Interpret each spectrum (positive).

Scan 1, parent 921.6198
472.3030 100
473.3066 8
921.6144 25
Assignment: The ion is C52H86N2NaO10+. Likely class: Steroids and steroid derivatives. (p = 0.99).
Peak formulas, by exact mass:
  472.3030 C26H43NNaO5+
  921.6144 precursor

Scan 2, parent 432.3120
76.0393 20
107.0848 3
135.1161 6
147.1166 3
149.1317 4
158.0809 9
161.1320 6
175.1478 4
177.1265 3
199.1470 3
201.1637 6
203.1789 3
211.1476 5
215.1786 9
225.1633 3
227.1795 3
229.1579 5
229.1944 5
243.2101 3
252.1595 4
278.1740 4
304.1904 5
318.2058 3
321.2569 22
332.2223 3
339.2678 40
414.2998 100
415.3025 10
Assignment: The ion is C26H42NO4+. Likely class: Steroids and steroid derivatives. Possibly formed in the source. (p = 1.00).
Peak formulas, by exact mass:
  76.0393 C2H6NO2+
  135.1161 C10H15+
  149.1317 C11H17+
  158.0809 C7H12NO3+
  161.1320 C12H17+
  201.1637 C15H21+
  211.1476 C16H19+
  215.1786 C16H23+
  229.1579 C16H21O+
  229.1944 C17H25+
  252.1595 C14H22NO3+
  278.1740 C16H24NO3+
  304.1904 C18H26NO3+
  321.2569 C24H33+
  339.2678 C24H35O+ (loss of C2H7NO3)
  414.2998 C26H40NO3+ (loss of H2O)

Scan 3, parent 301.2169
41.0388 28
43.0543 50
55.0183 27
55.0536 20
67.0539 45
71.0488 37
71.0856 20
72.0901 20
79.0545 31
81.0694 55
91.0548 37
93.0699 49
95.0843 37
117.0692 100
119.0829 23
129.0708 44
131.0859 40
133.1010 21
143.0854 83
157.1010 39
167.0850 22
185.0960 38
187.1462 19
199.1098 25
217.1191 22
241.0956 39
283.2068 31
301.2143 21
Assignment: The ion is C20H29O2+. (p = 0.99).
Peak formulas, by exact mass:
  41.0388 C3H5+
  43.0543 C3H7+
  55.0183 C3H3O+
  55.0536 C4H7+
  67.0539 C5H7+
  71.0488 C4H7O+
  71.0856 C5H11+
  79.0545 C6H7+
  81.0694 C6H9+
  91.0548 C7H7+
  93.0699 C7H9+
  117.0692 C9H9+
  131.0859 C10H11+
  133.1010 C10H13+
  143.0854 C11H11+
  157.1010 C12H13+
  185.0960 C13H13O+
  301.2143 precursor

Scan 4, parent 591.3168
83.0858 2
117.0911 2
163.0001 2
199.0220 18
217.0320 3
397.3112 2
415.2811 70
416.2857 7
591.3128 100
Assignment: Likely formula C30H48O10 ([M+Na]+, ion C30H48NaO10+). Likely class: Steroids and steroid derivatives. (p = 0.96).
Ranked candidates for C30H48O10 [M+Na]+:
  chenodeoxycholoyl-24-O-(beta-glucuronate), CC(CCC(=O)OC1OC(C(=O)O)C(O)C(O)C1O)C1CCC2C3C(O)CC4CC(O)CCC4(C)C3CCC12C 18%
  hyodeoxycholate 6-O-(beta-glucuronate), CC(CCC(=O)O)C1CCC2C3CC(OC4OC(C(=O)O)C(O)C(O)C4O)C4CC(O)CCC4(C)C3CCC12C 10%
  CC(CCC(=O)O)C1CCC2C3C(O)CC4CC(OC5OC(C(=O)O)C(O)C(O)C5O)CCC4(C)C3CCC12C 7%
  deoxycholoyl-24-O-(beta-glucuronate), CC(CCC(=O)OC1OC(C(=O)O)C(O)C(O)C1O)C1CCC2C3CCC4CC(O)CCC4(C)C3CC(O)C12C 7%
  none of these 58%
Peak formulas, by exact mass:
  199.0220 C6H8NaO6+
  217.0320 C6H10NaO7+
  415.2811 C24H40NaO4+
  591.3128 precursor

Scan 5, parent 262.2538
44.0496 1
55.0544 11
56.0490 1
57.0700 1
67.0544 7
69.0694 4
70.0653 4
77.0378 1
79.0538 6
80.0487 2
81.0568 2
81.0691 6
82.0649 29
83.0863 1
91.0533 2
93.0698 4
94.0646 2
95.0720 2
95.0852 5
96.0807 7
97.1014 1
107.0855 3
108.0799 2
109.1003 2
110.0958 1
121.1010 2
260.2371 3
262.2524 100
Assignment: The ion is C18H32N+. (p = 0.97).
Peak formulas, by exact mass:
  55.0544 C4H7+
  56.0490 C3H6N+
  67.0544 C5H7+
  69.0694 C5H9+
  70.0653 C4H8N+
  79.0538 C6H7+
  80.0487 C5H6N+
  81.0691 C6H9+
  82.0649 C5H8N+
  83.0863 C6H11+
  91.0533 C7H7+
  93.0698 C7H9+
  94.0646 C6H8N+
  95.0852 C7H11+
  96.0807 C6H10N+
  97.1014 C7H13+
  107.0855 C8H11+
  108.0799 C7H10N+
  109.1003 C8H13+
  110.0958 C7H12N+
  121.1010 C9H13+
  262.2524 precursor

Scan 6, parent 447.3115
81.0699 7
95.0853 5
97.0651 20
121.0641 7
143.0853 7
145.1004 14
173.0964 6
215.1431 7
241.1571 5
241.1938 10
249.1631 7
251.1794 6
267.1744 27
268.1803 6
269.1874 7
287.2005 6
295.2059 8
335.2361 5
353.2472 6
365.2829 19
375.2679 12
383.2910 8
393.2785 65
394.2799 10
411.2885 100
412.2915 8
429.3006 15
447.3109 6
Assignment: The ion is C27H43O5+. Likely class: Steroids and steroid derivatives. (p = 0.98).
Peak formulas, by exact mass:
  81.0699 C6H9+
  95.0853 C7H11+
  97.0651 C6H9O+
  121.0641 C8H9O+
  143.0853 C11H11+
  145.1004 C11H13+
  173.0964 C12H13O+
  215.1431 C15H19O+
  241.1938 C18H25+
  287.2005 C19H27O2+
  335.2361 C24H31O+
  353.2472 C24H33O2+ (loss of C3H10O3)
  365.2829 C26H37O+ (loss of CH6O4)
  375.2679 C27H35O+ (loss of H8O4)
  393.2785 C27H37O2+ (loss of 3 H2O)
  411.2885 C27H39O3+ (loss of 2 H2O)
  429.3006 C27H41O4+ (loss of H2O)
  447.3109 precursor

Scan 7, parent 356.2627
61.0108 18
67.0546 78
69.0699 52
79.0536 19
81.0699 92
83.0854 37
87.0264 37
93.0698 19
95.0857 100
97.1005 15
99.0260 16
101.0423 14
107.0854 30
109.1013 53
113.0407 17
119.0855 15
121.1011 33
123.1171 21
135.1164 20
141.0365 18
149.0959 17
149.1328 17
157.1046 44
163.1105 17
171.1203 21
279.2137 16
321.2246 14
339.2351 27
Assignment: Formula only (level 4): C20H37NO2S, [M+H]+.
Peak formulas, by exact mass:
  61.0108 C2H5S+
  67.0546 C5H7+
  69.0699 C5H9+
  79.0536 C6H7+
  81.0699 C6H9+
  83.0854 C6H11+
  87.0264 C4H7S+
  93.0698 C7H9+
  95.0857 C7H11+
  97.1005 C7H13+
  99.0260 C5H7S+
  101.0423 C5H9S+
  107.0854 C8H11+
  109.1013 C8H13+
  119.0855 C9H11+
  121.1011 C9H13+
  123.1171 C9H15+
  135.1164 C10H15+
  141.0365 C7H9OS+
  149.0959 C10H13O+
  149.1328 C11H17+
  157.1046 C9H17S+
  171.1203 C10H19S+
  279.2137 C18H31S+ (loss of C2H7NO2)
  321.2246 C20H33OS+ (loss of H2O + NH3)
  339.2351 C20H35O2S+ (loss of NH3)

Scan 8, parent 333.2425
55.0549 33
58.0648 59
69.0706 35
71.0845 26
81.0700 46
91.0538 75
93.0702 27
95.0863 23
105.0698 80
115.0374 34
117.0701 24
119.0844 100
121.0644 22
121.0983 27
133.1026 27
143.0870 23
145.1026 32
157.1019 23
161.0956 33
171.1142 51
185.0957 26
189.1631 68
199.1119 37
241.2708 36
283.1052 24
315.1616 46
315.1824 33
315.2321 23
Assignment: The ion is C21H33O3+. (p = 0.96).
Ranked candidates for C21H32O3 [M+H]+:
  17alpha-hydroxypregnenolone, CC(=O)C1(O)CCC2C3CC=C4CC(O)CCC4(C)C3CCC21C 7%
  CC12CCC(O)CC1=CCC1C2CCC2(C)C1CCC21OC1CO 3%
  5beta-dihydrodeoxycorticosterone, CC12CCC(=O)CC1CCC1C2CCC2(C)C(C(=O)CO)CCC12 3%
  none of these 87%
Peak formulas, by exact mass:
  55.0549 C4H7+
  69.0706 C5H9+
  71.0845 C5H11+
  81.0700 C6H9+
  91.0538 C7H7+
  93.0702 C7H9+
  95.0863 C7H11+
  105.0698 C8H9+
  117.0701 C9H9+
  119.0844 C9H11+
  121.0644 C8H9O+
  157.1019 C12H13+
  161.0956 C11H13O+
  189.1631 C14H21+
  315.2321 C21H31O2+ (loss of H2O)

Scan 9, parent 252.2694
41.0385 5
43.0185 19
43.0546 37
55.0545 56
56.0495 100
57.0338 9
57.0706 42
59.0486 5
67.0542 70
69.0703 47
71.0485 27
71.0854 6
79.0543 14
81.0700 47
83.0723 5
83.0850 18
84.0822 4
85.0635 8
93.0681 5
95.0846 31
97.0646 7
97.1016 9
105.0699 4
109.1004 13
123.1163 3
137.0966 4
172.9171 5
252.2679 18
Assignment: The ion is C17H34N+. (p = 0.97).
Peak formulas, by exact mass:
  41.0385 C3H5+
  43.0546 C3H7+
  55.0545 C4H7+
  56.0495 C3H6N+
  57.0706 C4H9+
  67.0542 C5H7+
  69.0703 C5H9+
  71.0854 C5H11+
  79.0543 C6H7+
  81.0700 C6H9+
  83.0850 C6H11+
  95.0846 C7H11+
  97.1016 C7H13+
  109.1004 C8H13+
  252.2679 precursor

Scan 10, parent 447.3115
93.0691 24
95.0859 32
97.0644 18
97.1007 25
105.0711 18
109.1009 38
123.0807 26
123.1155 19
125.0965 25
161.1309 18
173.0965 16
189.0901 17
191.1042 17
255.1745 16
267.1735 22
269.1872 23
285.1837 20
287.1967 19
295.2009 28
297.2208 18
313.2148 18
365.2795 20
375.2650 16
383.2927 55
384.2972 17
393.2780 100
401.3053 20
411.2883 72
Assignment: The ion is C27H43O5+. Likely class: Steroids and steroid derivatives. (p = 0.99).
Peak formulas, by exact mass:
  93.0691 C7H9+
  95.0859 C7H11+
  97.0644 C6H9O+
  97.1007 C7H13+
  109.1009 C8H13+
  123.0807 C8H11O+
  125.0965 C8H13O+
  173.0965 C12H13O+
  189.0901 C12H13O2+
  255.1745 C18H23O+
  285.1837 C19H25O2+
  297.2208 C21H29O+
  313.2148 C21H29O2+
  383.2927 C26H39O2+ (loss of CH2O2 + H2O)
  393.2780 C27H37O2+ (loss of 3 H2O)
  401.3053 C26H41O3+ (loss of CH2O2)
  411.2883 C27H39O3+ (loss of 2 H2O)

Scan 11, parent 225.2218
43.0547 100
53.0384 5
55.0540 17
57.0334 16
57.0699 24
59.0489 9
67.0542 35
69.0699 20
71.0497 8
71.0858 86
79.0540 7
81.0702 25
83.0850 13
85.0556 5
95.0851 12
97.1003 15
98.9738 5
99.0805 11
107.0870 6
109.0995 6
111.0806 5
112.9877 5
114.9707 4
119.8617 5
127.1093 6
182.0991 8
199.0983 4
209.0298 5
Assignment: The ion is C15H29O+. (p = 0.99).
Peak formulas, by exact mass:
  43.0547 C3H7+
  53.0384 C4H5+
  55.0540 C4H7+
  57.0334 C3H5O+
  57.0699 C4H9+
  59.0489 C3H7O+
  67.0542 C5H7+
  69.0699 C5H9+
  71.0497 C4H7O+
  71.0858 C5H11+
  79.0540 C6H7+
  81.0702 C6H9+
  83.0850 C6H11+
  95.0851 C7H11+
  97.1003 C7H13+
  99.0805 C6H11O+
  111.0806 C7H11O+

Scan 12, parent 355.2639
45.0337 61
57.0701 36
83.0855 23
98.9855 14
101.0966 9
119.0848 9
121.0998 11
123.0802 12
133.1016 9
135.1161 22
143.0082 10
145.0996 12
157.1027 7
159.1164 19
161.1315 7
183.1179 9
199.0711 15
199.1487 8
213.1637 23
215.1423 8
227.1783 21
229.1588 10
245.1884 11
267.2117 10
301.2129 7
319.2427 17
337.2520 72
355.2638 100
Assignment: The ion is C24H35O2+. Likely class: Steroids and steroid derivatives. (p = 0.99).
Peak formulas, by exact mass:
  45.0337 C2H5O+
  57.0701 C4H9+
  83.0855 C6H11+
  101.0966 C6H13O+
  119.0848 C9H11+
  123.0802 C8H11O+
  133.1016 C10H13+
  135.1161 C10H15+
  159.1164 C12H15+
  161.1315 C12H17+
  199.1487 C15H19+
  213.1637 C16H21+
  215.1423 C15H19O+
  227.1783 C17H23+
  229.1588 C16H21O+
  319.2427 C24H31+ (loss of 2 H2O)
  337.2520 C24H33O+ (loss of H2O)
  355.2638 precursor

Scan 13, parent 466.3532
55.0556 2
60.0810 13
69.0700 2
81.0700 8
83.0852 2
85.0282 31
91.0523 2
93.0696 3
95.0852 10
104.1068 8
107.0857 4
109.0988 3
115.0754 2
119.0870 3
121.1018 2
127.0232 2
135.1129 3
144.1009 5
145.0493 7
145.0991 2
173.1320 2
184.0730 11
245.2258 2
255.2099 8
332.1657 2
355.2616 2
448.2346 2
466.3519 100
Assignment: acylcarnitine; CAR 20:3;O; C27H47NO5; [M+H]+. Only the carbons, unsaturation and extra oxygens of the chain are known.
Peak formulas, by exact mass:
  60.0810 C3H10N+
  69.0700 C5H9+
  81.0700 C6H9+
  83.0852 C6H11+
  85.0282 C4H5O2+
  93.0696 C7H9+
  95.0852 C7H11+
  104.1068 C5H14NO+
  107.0857 C8H11+
  115.0754 C6H11O2+
  121.1018 C9H13+
  144.1009 C7H14NO2+
  145.0493 C6H9O4+
  173.1320 C13H17+
  184.0730 C9H12O4+•
  245.2258 C18H29+
  255.2099 C19H27+
  355.2616 C24H35O2+
  466.3519 precursor

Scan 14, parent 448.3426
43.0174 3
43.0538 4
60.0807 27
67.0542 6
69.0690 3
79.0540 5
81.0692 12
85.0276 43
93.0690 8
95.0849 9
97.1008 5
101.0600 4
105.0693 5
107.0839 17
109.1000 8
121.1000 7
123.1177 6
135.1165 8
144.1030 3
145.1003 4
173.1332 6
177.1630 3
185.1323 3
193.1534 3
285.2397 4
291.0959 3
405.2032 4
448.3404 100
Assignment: The ion is C27H46NO4+. Likely class: Fatty Acyls. (p = 1.00).
Peak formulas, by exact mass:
  43.0174 C2H3O+
  43.0538 C3H7+
  60.0807 C3H10N+
  67.0542 C5H7+
  69.0690 C5H9+
  79.0540 C6H7+
  81.0692 C6H9+
  85.0276 C4H5O2+
  93.0690 C7H9+
  95.0849 C7H11+
  97.1008 C7H13+
  101.0600 C5H9O2+
  105.0693 C8H9+
  135.1165 C10H15+
  145.1003 C11H13+
  173.1332 C13H17+
  177.1630 C13H21+
  185.1323 C14H17+
  448.3404 precursor

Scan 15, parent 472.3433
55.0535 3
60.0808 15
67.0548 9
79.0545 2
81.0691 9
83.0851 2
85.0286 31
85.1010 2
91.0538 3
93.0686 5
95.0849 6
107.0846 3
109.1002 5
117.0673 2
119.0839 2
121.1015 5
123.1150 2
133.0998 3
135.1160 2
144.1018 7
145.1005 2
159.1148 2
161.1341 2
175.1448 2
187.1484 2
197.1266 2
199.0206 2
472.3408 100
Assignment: The ion is C29H46NO4+. Likely class: Fatty Acyls. (p = 1.00).
Peak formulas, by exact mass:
  55.0535 C4H7+
  60.0808 C3H10N+
  67.0548 C5H7+
  79.0545 C6H7+
  81.0691 C6H9+
  83.0851 C6H11+
  85.0286 C4H5O2+
  85.1010 C6H13+
  91.0538 C7H7+
  95.0849 C7H11+
  107.0846 C8H11+
  109.1002 C8H13+
  121.1015 C9H13+
  135.1160 C10H15+
  144.1018 C7H14NO2+
  145.1005 C11H13+
  187.1484 C14H19+
  472.3408 precursor

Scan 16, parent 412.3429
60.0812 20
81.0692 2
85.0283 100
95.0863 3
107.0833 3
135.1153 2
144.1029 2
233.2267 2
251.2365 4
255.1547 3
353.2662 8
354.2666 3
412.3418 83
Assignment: [M+H]+ of CAR 17:1, C24H45NO4 (rule-based lipid annotation).
Peak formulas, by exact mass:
  60.0812 C3H10N+
  85.0283 C4H5O2+
  251.2365 C17H31O+
  412.3418 precursor

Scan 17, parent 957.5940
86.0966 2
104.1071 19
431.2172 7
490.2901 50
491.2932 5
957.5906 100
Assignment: The ion is C44H92N2NaO14P2+. Likely class: Glycerophospholipids. (p = 0.95).
Peak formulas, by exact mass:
  104.1071 C5H14NO+
  490.2901 C22H46NNaO7P+
  957.5906 precursor

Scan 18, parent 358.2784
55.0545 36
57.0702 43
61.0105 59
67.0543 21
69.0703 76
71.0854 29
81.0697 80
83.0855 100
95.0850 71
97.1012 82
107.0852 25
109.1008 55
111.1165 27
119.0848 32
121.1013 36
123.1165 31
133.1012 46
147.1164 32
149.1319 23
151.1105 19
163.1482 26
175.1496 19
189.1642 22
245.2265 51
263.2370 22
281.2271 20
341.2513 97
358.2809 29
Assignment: Best formula C20H39NO2S as [M+H]+; not identified further.
Peak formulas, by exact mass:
  55.0545 C4H7+
  57.0702 C4H9+
  61.0105 C2H5S+
  67.0543 C5H7+
  69.0703 C5H9+
  71.0854 C5H11+
  81.0697 C6H9+
  83.0855 C6H11+
  95.0850 C7H11+
  97.1012 C7H13+
  107.0852 C8H11+
  109.1008 C8H13+
  111.1165 C8H15+
  119.0848 C9H11+
  121.1013 C9H13+
  123.1165 C9H15+
  133.1012 C10H13+
  147.1164 C11H15+
  149.1319 C11H17+
  163.1482 C12H19+
  189.1642 C14H21+
  245.2265 C18H29+
  263.2370 C18H31O+ (loss of C2H9NOS)
  341.2513 C20H37O2S+ (loss of NH3)
  358.2809 precursor

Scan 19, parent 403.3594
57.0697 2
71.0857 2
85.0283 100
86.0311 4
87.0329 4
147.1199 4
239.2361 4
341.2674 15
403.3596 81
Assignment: No confident match or formula.

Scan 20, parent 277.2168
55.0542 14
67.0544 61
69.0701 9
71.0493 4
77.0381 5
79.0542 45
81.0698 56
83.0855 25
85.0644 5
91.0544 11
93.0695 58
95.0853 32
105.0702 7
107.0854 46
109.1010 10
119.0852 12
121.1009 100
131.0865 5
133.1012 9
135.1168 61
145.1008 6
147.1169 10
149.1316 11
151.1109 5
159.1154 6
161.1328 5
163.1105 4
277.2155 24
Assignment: FA 18:3;O, C18H30O3, [M+H-H2O]+ (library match). Class: fatty acid.
Peak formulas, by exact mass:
  55.0542 C4H7+
  67.0544 C5H7+
  69.0701 C5H9+
  71.0493 C4H7O+
  79.0542 C6H7+
  81.0698 C6H9+
  83.0855 C6H11+
  85.0644 C5H9O+
  91.0544 C7H7+
  93.0695 C7H9+
  95.0853 C7H11+
  105.0702 C8H9+
  107.0854 C8H11+
  109.1010 C8H13+
  119.0852 C9H11+
  121.1009 C9H13+
  133.1012 C10H13+
  135.1168 C10H15+
  145.1008 C11H13+
  147.1169 C11H15+
  149.1316 C11H17+
  161.1328 C12H17+
  277.2155 precursor

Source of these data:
Organism: Homo sapiens
Acquired on: 6545 Q-TOF LC/MS
Study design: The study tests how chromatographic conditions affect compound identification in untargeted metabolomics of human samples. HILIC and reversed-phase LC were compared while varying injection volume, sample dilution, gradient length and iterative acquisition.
Sample: dose: 25 uL injection
Project: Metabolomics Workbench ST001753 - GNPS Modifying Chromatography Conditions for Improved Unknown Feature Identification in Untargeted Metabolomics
Tags: GNPS
